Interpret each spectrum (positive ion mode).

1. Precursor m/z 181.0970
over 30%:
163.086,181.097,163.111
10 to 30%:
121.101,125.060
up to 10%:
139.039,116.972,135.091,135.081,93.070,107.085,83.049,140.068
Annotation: The ion is C9H13N2O2+. (p = 0.95). Eluted at 2.7 min.
Assigned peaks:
- m/z 83.049 C5H7O+ (loss of C4H6N2O)
- m/z 93.070 C7H9+ (loss of C2H4N2O2)
- m/z 107.085 C8H11+ (loss of CH2N2O2)
- m/z 125.060 C7H9O2+ (loss of C2H4N2)
- m/z 135.091 C8H11N2+ (loss of CH2O2)
- m/z 163.086 C9H11N2O+ (loss of H2O)
- m/z 181.097 C9H13N2O2+ precursor

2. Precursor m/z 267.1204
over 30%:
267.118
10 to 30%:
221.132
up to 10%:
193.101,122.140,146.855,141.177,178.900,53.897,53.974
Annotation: Not annotated. Eluted at 2.7 min.

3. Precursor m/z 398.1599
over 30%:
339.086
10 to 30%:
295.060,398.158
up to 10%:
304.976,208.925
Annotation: The ion is C22H24NO6+. (p = 0.94). Eluted at 2.8 min.
Assigned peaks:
- m/z 295.060 C17H11O5+
- m/z 339.086 C19H15O6+ (loss of C3H9N)
- m/z 398.158 C22H24NO6+ precursor

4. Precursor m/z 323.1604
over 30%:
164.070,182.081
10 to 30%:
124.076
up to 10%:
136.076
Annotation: Best ion formula, uncertain: C16H23N2O5+. (p = 0.51). Eluted at 2.9 min.
Assigned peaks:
- m/z 124.076 C7H10NO+
- m/z 136.076 C8H10NO+
- m/z 164.070 C9H10NO2+
- m/z 182.081 C9H12NO3+

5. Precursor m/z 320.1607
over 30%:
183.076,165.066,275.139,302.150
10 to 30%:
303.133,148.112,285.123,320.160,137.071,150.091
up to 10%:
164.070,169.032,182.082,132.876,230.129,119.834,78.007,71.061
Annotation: Ion C16H22N3O4+, likely [M+H]+ of C16H21N3O4; structure open. (p = 0.82). Eluted at 2.9 min.
Assigned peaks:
- m/z 71.061 C3H7N2+
- m/z 137.071 C7H9N2O+
- m/z 148.112 C10H14N+
- m/z 150.091 C9H12NO+
- m/z 164.070 C9H10NO2+
- m/z 165.066 C8H9N2O2+
- m/z 182.082 C9H12NO3+
- m/z 183.076 C8H11N2O3+
- m/z 230.129 C13H16N3O+ (loss of C3H6O3)
- m/z 275.139 C15H19N2O3+ (loss of CH3NO)
- m/z 285.123 C16H17N2O3+ (loss of H2O + NH3)
- m/z 302.150 C16H20N3O3+ (loss of H2O)
- m/z 303.133 C16H19N2O4+ (loss of NH3)
- m/z 320.160 C16H22N3O4+ precursor

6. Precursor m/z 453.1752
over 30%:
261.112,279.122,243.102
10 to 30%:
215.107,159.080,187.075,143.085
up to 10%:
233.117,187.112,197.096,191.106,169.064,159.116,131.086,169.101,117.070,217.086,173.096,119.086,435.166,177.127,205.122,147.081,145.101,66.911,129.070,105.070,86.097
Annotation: Ion C22H29O10+, likely [M+H]+ of C22H28O10; structure open. (p = 0.78). Eluted at 2.9 min.
Assigned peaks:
- m/z 131.086 C10H11+
- m/z 143.085 C11H11+
- m/z 159.080 C11H11O+
- m/z 159.116 C12H15+
- m/z 169.064 C12H9O+
- m/z 169.101 C13H13+
- m/z 187.075 C12H11O2+
- m/z 187.112 C13H15O+
- m/z 191.106 C12H15O2+
- m/z 197.096 C14H13O+
- m/z 215.107 C14H15O2+
- m/z 233.117 C14H17O3+
- m/z 243.102 C15H15O3+
- m/z 261.112 C15H17O4+
- m/z 279.122 C15H19O5+

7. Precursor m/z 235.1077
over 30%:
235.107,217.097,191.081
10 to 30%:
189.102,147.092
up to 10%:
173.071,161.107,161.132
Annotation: The ion is C12H15N2O3+. Class: Diazanaphthalenes. (p = 1.00). Eluted at 2.9 min.
Assigned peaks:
- m/z 147.092 C9H11N2+ (loss of C3H4O3)
- m/z 161.107 C10H13N2+ (loss of C2H2O3)
- m/z 173.071 C10H9N2O+ (loss of C2H6O2)
- m/z 189.102 C11H13N2O+ (loss of CH2O2)
- m/z 191.081 C10H11N2O2+ (loss of C2H4O)
- m/z 217.097 C12H13N2O2+ (loss of H2O)
- m/z 235.107 C12H15N2O3+ precursor

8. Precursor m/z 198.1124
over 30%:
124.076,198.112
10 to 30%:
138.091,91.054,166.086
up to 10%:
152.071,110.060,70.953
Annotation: Ion C10H16NO3+, likely [M+H]+ of C10H15NO3; structure open. (p = 0.71). Eluted at 3.1 min.
Assigned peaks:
- m/z 91.054 C7H7+
- m/z 110.060 C6H8NO+ (loss of C4H8O2)
- m/z 124.076 C7H10NO+ (loss of C3H6O2)
- m/z 138.091 C8H12NO+ (loss of C2H4O2)
- m/z 152.071 C8H10NO2+ (loss of C2H6O)
- m/z 166.086 C9H12NO2+ (loss of CH4O)
- m/z 198.112 C10H16NO3+ precursor

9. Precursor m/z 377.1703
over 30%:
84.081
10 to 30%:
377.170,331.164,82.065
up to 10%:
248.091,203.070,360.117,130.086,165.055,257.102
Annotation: Best ion formula, uncertain: C19H25N2O6+. Another ion of the same compound would help confirm this. (p = 0.53). Eluted at 3.1 min.
Assigned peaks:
- m/z 82.065 C5H8N+
- m/z 84.081 C5H10N+
- m/z 203.070 C12H11O3+
- m/z 248.091 C13H14NO4+
- m/z 331.164 C18H23N2O4+ (loss of CH2O2)
- m/z 377.170 C19H25N2O6+ precursor

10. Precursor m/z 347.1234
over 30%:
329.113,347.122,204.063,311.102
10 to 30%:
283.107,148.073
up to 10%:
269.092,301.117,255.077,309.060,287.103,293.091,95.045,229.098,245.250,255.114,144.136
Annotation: Best ion formula, uncertain: C17H19N2O6+. (p = 0.60). Eluted at 3.1 min.
Assigned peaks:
- m/z 229.098 C13H13N2O2+
- m/z 255.077 C14H11N2O3+ (loss of C3H8O3)
- m/z 269.092 C15H13N2O3+ (loss of C2H6O3)
- m/z 283.107 C16H15N2O3+ (loss of CH2O2 + H2O)
- m/z 287.103 C15H15N2O4+ (loss of C2H4O2)
- m/z 293.091 C17H13N2O3+ (loss of 3 H2O)
- m/z 311.102 C17H15N2O4+ (loss of 2 H2O)
- m/z 329.113 C17H17N2O5+ (loss of H2O)
- m/z 347.122 C17H19N2O6+ precursor

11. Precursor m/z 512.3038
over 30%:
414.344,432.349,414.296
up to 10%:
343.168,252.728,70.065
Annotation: Unassigned. Eluted at 3.2 min.

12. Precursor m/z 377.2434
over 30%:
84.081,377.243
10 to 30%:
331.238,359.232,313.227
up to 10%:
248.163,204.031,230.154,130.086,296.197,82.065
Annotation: Best ion formula, uncertain: C21H33N2O4+. (p = 0.76). Eluted at 3.3 min.
Assigned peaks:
- m/z 84.081 C5H10N+
- m/z 230.154 C15H20NO+
- m/z 248.163 C15H22NO2+
- m/z 313.227 C20H29N2O+ (loss of CH2O2 + H2O)
- m/z 331.238 C20H31N2O2+ (loss of CH2O2)
- m/z 359.232 C21H31N2O3+ (loss of H2O)
- m/z 377.243 C21H33N2O4+ precursor

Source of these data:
Source given for the study: environmental samples
Acquired on: Q Exactive
Method: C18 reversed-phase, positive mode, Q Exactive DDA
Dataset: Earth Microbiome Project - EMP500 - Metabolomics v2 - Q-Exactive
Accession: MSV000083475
